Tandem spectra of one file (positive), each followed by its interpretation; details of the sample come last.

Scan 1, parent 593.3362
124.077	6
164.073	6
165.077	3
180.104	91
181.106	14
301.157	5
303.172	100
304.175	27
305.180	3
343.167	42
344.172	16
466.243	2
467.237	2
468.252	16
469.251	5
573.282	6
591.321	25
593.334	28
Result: C33H45N4O6+; most likely C33H44N4O6 as [M+H]+. No structure assigned. Class: Tetrapyrroles and derivatives. Retention time: 279 s.
Candidates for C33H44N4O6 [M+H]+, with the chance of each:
Urobilinogen, CCC1=C(C)C(Cc2[nH]c(Cc3[nH]c(CC4NC(=O)C(C)=C4CC)c(C)c3CCC(=O)O)c(CCC(=O)O)c2C)NC1=O (47%)
CCC1=C(C)C(Cc2[nH]c(Cc3[nH]c(CC4NC(=O)C(CC)=C4C)c(C)c3CCC(=O)O)c(CCC(=O)O)c2C)NC1=O (14%)
not listed (39%)
Peak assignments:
m/z 124.077 C7H10NO+
m/z 180.104 C10H14NO2+
m/z 469.251 C30H33N2O3+
m/z 593.334 C33H45N4O6+ (precursor)

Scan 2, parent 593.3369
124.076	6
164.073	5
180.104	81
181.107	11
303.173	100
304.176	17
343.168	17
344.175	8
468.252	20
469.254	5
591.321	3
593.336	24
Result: C33H45N4O6+; most likely C33H44N4O6 as [M+H]+. No structure assigned. Class: Tetrapyrroles and derivatives. Retention time: 280 s.
Candidates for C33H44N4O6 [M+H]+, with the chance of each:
Urobilinogen, CCC1=C(C)C(Cc2[nH]c(Cc3[nH]c(CC4NC(=O)C(C)=C4CC)c(C)c3CCC(=O)O)c(CCC(=O)O)c2C)NC1=O (47%)
CCC1=C(C)C(Cc2[nH]c(Cc3[nH]c(CC4NC(=O)C(CC)=C4C)c(C)c3CCC(=O)O)c(CCC(=O)O)c2C)NC1=O (14%)
not listed (39%)
Peak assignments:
m/z 124.076 C7H10NO+
m/z 180.104 C10H14NO2+
m/z 344.175 C22H22N3O+
m/z 593.336 C33H45N4O6+ (precursor)

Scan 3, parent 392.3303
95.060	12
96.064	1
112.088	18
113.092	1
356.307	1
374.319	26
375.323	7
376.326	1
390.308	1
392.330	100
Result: C23H42N3O2+; most likely C23H41N3O2 as [M+H]+. No structure assigned. Class: Fatty Acyls. Retention time: 283 s.
Peak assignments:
m/z 95.060 C5H7N2+
m/z 112.088 C5H10N3+
m/z 356.307 C23H38N3+ (2 H2O lost)
m/z 374.319 C23H40N3O+ (H2O lost)
m/z 392.330 C23H42N3O2+ (precursor)

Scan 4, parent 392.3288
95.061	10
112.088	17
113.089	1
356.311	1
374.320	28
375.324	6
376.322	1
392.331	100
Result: C23H42N3O2+; most likely C23H41N3O2 as [M+H]+. No structure assigned. Class: Fatty Acyls. Retention time: 290 s.
Peak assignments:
m/z 95.061 C5H7N2+
m/z 112.088 C5H10N3+
m/z 374.320 C23H40N3O+ (H2O lost)
m/z 392.331 C23H42N3O2+ (precursor)

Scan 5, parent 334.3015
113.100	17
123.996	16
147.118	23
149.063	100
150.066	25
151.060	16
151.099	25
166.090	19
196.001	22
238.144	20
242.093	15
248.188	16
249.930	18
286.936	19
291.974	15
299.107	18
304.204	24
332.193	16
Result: Unknown. Retention time: 295 s.

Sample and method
Organism: Homo sapiens
Mass spectrometer: impact
Preparation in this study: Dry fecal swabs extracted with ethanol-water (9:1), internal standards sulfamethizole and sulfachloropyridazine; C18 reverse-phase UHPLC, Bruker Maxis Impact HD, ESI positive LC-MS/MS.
Run details: clinical group: healthy; extract: ethanol-water (9:1); material: feces; time: day 2; method: C18 reverse phase, ESI positive, Maxis Impact HD
Study: Malawi Legume Study
